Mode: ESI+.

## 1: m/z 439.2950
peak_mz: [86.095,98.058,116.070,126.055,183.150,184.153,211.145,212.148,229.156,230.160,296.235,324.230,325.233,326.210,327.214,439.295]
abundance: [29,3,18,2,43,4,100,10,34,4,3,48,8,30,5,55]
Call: C22H39N4O5+; most likely C22H38N4O5 as [M+H]+. No structure assigned. Likely class: Polypeptides. Observed at 155 s.
Structure candidates for C22H38N4O5 [M+H]+, most likely first: CC(C)CC(N)C(=O)N1CCCC1C(=O)NC(CC(C)C)C(=O)N1CCCC1C(=O)O (in silico): 7%; CCC(C)C(N)C(=O)N1CCCC1C(=O)NC(CC(C)C)C(=O)N1CCCC1C(=O)O (in silico): 4%; CCC(C)C(NC(=O)C1CCCN1C(=O)C(N)CC(C)C)C(=O)N1CCCC1C(=O)O (in silico): 3%; something else: 86%
Fragment ions: 86.095 C5H12N+; 116.070 C5H10NO2+; 183.150 C10H19N2O+; 211.145 C11H19N2O2+; 439.295 precursor

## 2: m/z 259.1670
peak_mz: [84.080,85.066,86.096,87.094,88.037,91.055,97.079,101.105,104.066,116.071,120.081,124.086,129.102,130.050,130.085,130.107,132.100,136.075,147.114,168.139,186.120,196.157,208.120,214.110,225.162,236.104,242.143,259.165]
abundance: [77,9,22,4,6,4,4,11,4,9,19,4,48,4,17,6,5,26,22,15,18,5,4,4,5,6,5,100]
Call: C12H23N2O4+; most likely C12H22N2O4 as [M+H]+. No structure assigned. Likely class: Carboxylic acids and derivatives. Observed at 121 s.
Fragment ions: 84.080 C5H10N+; 85.066 C5H9O+; 86.096 C5H12N+; 91.055 C7H7+; 116.071 C5H10NO2+; 120.081 C8H10N+; 129.102 C6H13N2O+; 130.050 C5H8NO3+; 130.085 C6H12NO2+; 132.100 C6H14NO2+; 136.075 C8H10NO+; 147.114 C6H15N2O2+; 168.139 C10H18NO+ loss of C2H5NO3; 259.165 precursor

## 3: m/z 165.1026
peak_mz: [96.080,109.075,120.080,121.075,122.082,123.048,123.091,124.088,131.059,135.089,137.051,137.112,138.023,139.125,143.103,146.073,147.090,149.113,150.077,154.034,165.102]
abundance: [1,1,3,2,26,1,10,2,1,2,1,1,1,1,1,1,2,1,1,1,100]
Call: C9H13N2O+; most likely C9H12N2O as [M+H]+. No structure assigned. Likely class: Diazines. Observed at 119 s.
Fragment ions: 109.075 C6H9N2+ loss of C3H4O; 120.080 C8H10N+ loss of CH3NO; 121.075 C7H9N2+ loss of C2H4O; 123.091 C7H11N2+ loss of C2H2O; 147.090 C9H11N2+ loss of H2O; 165.102 precursor

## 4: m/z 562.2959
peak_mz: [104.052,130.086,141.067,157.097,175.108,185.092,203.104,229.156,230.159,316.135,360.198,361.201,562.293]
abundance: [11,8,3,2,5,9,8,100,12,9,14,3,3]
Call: C24H44N5O8S+; most likely C24H43N5O8S as [M+H]+. No structure assigned. Observed at 149 s.
Fragment ions: 104.052 C4H10NS+; 130.086 C6H12NO2+; 175.108 C7H15N2O3+; 185.092 C8H13N2O3+; 203.104 C8H15N2O4+; 316.135 C13H22N3O4S+; 562.293 precursor

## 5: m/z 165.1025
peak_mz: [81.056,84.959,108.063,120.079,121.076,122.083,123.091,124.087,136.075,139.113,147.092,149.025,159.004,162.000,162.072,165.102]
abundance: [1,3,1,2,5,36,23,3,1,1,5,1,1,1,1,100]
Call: C9H13N2O+; most likely C9H12N2O as [M+H]+. No structure assigned. Observed at 121 s.
Fragment ions: 120.079 C8H10N+ loss of CH3NO; 121.076 C7H9N2+ loss of C2H4O; 123.091 C7H11N2+ loss of C2H2O; 147.092 C9H11N2+ loss of H2O; 165.102 precursor

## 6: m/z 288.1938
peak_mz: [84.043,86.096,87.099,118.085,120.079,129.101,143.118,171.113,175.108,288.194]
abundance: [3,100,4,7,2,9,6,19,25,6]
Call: C13H26N3O4+; most likely C13H25N3O4 as [M+H]+. No structure assigned. Likely class: Polypeptides. Observed at 124 s.
Structure candidates for C13H25N3O4 [M+H]+, most likely first: Leu-Gly-Val, CC(C)CC(N)C(=O)NCC(=O)NC(C(=O)O)C(C)C: 28%; Ile-Gly-Val, CCC(C)C(N)C(=O)NCC(=O)NC(C(=O)O)C(C)C: 17%; something else: 55%
Fragment ions: 86.096 C5H12N+; 118.085 C5H12NO2+; 129.101 C6H13N2O+; 143.118 C7H15N2O+; 171.113 C8H15N2O2+; 175.108 C7H15N2O3+; 288.194 precursor

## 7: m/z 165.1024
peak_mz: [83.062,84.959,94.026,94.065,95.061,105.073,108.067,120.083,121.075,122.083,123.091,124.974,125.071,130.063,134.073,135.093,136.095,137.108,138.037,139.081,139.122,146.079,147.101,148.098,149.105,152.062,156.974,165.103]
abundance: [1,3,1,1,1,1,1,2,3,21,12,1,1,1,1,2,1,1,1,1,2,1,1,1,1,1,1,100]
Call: C9H13N2O+; most likely C9H12N2O as [M+H]+. No structure assigned. Observed at 120 s.
Fragment ions: 95.061 C5H7N2+ loss of C4H6O; 121.075 C7H9N2+ loss of C2H4O; 123.091 C7H11N2+ loss of C2H2O; 125.071 C6H9N2O+ loss of C3H4; 137.108 C8H13N2+ loss of CO; 165.103 precursor

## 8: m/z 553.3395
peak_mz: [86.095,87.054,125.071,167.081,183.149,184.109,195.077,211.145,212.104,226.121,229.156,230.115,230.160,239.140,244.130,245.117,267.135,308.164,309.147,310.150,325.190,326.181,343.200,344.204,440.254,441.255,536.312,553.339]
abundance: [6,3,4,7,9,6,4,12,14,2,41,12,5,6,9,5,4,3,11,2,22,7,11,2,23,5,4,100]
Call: C26H45N6O7+; most likely C26H44N6O7 as [M+H]+. No structure assigned. Observed at 150 s.
Fragment ions: 86.095 C5H12N+; 125.071 C6H9N2O+; 167.081 C8H11N2O2+; 183.149 C10H19N2O+; 184.109 C8H14N3O2+; 195.077 C9H11N2O3+; 211.145 C11H19N2O2+; 226.121 C15H16NO+; 229.156 C11H21N2O3+; 239.140 C12H19N2O3+; 326.181 C14H24N5O4+; 440.254 C25H34N3O4+; 441.255 C22H37N2O7+; 536.312 C26H42N5O7+ loss of NH3; 553.339 precursor

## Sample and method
Sample origin: Escherichia coli
Instrument: maXis 4G
Preparation in this study: Culture supernatants from TSB overnight cultures at 37 C, solid-phase extraction (Oasis HLB, methanol elution); reverse-phase C18 UHPLC, positive-mode qTOF MS/MS (Bruker), 13 min gradient.
Extract: solid-phase extraction, methanol eluate
Material: culture supernatant
Medium: tryptic soy broth
Title: AMG Bloom Attack
